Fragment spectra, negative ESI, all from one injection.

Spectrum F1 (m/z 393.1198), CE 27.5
strong (>30%): 135.0302 [C4H7O5-] 75.0088 [C2H3O3-]
medium (5-30%): 187.0765 [C12H11O2-] 257.0823 [C15H13O4- (C4H8O5 lost)] 231.1026 [C14H15O3- (C5H6O6 lost)] 59.0139 [C2H3O2-] 275.0929 [C15H15O5- (C4H6O4 lost)] 89.0246 [C3H5O3-]
weak (<5%): 215.0715 [C13H11O3- (C6H10O6 lost)] 213.0918 [C14H13O2- (C5H8O7 lost)] 229.0876 [C14H13O3- (C5H8O6 lost)]
Assignment: Likely formula C19H22O9 ([M-H]-, ion C19H21O9-).

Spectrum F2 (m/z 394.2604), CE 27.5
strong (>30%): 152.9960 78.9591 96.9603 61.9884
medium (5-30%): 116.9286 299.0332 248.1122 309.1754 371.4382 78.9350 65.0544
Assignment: No confident match or formula.

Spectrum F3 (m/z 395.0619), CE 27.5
strong (>30%): 88.9882 [C2HO4-]
medium (5-30%): 197.0463 [C9H9O5- (C8H6O6 lost)] 60.9931 [CHO3-] 182.0223 [C8H6O5-•] 138.0333 123.0095 125.0244 [C6H5O3-] 59.0139 [C2H3O2-]
weak (<5%): 247.7891 153.0563 [C8H9O3-]
Assignment: Formula only (level 4): C17H16O11, [M-H]-.

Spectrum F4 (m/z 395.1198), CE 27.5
strong (>30%): 113.0246 [C5H5O3-] 395.1187 [C15H23O12- precursor] 249.0617 [C9H13O8- (C6H10O4 lost)]
medium (5-30%): 145.0509 [C6H9O4-] 59.0139 [C2H3O2-] 71.0139 [C3H3O2-] 85.0296 [C4H5O2-] 75.0088 [C2H3O3-] 69.0347 [C4H5O-] 99.0089 [C4H3O3-] 87.0089 [C3H3O3-] 169.0145 [C7H5O5-]
weak (<5%): 72.9933 [C2HO3-] 89.0245 [C3H5O3-] 95.0139 [C5H3O2-] 231.0513 [C9H11O7- (C6H12O5 lost)] 125.0248 [C6H5O3-]
Assignment: Ion formula C15H23O12-; adduct and structure open.

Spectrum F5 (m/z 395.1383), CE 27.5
strong (>30%): 395.1382 [C16H27O9S- precursor] 96.9602 [HO4S-] 256.9974 [C6H9O9S- (C10H18 lost)]
medium (5-30%): 111.0089 [C5H3O3-] 80.9653 [HO3S-] 238.9868 [C6H7O8S- (C10H20O lost)] 79.9575 241.0027 [C6H9O8S- (C10H18O lost)] 129.0195 [C5H5O4-] 87.0089 [C3H3O3-]
weak (<5%): 138.9709 [C2H3O5S-] 71.0139 [C3H3O2-] 99.0089 [C4H3O3-] 85.0295 [C4H5O2-] 120.9603 [C2HO4S-] 159.0300 [C6H7O5-] 210.9920 [C5H7O7S- (C11H20O2 lost)]
Assignment: Ion formula C16H27O9S-; adduct and structure open.

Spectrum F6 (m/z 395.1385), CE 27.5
strong (>30%): 96.9602 [HO4S-] 395.1382 [C16H27O9S- precursor]
medium (5-30%): 256.9974 [C6H9O9S- (C10H18 lost)]
Assignment: Likely formula C16H28O9S ([M-H]-, ion C16H27O9S-).
Possible structures for C16H28O9S [M-H]- (probability): C=CC(C)(CCC=C(C)C)OC1OC(CO)C(O)C(OS(=O)(=O)O)C1O (in silico), p=0.07; C=CC(C)(CCC=C(C)C)OC1OC(COS(=O)(=O)O)C(O)C(O)C1O (in silico), p=0.06; C=CC(C)(CCC=C(C)C)OC1OC(CO)C(OS(=O)(=O)O)C(O)C1O (in silico), p=0.04; something else, p=0.83

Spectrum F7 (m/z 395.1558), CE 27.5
strong (>30%): 59.0139 [C2H3O2-]
medium (5-30%): 169.0145 [C7H5O5-]
weak (<5%): 125.0245 [C6H5O3-]
Assignment: Ion formula probably C16H27O11-.

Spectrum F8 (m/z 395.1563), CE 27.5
strong (>30%): 59.0139 [C2H3O2-]
medium (5-30%): 169.0144 [C7H5O5-] 125.0246 [C6H5O3-] 113.0247 [C5H5O3-]
weak (<5%): 107.0141 145.0507 [C6H9O4-]
Assignment: Ion formula probably C16H27O11-.

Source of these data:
Species named by the depositors: Stachyurus yunnanensis
Acquired on: Q Exactive
Dataset: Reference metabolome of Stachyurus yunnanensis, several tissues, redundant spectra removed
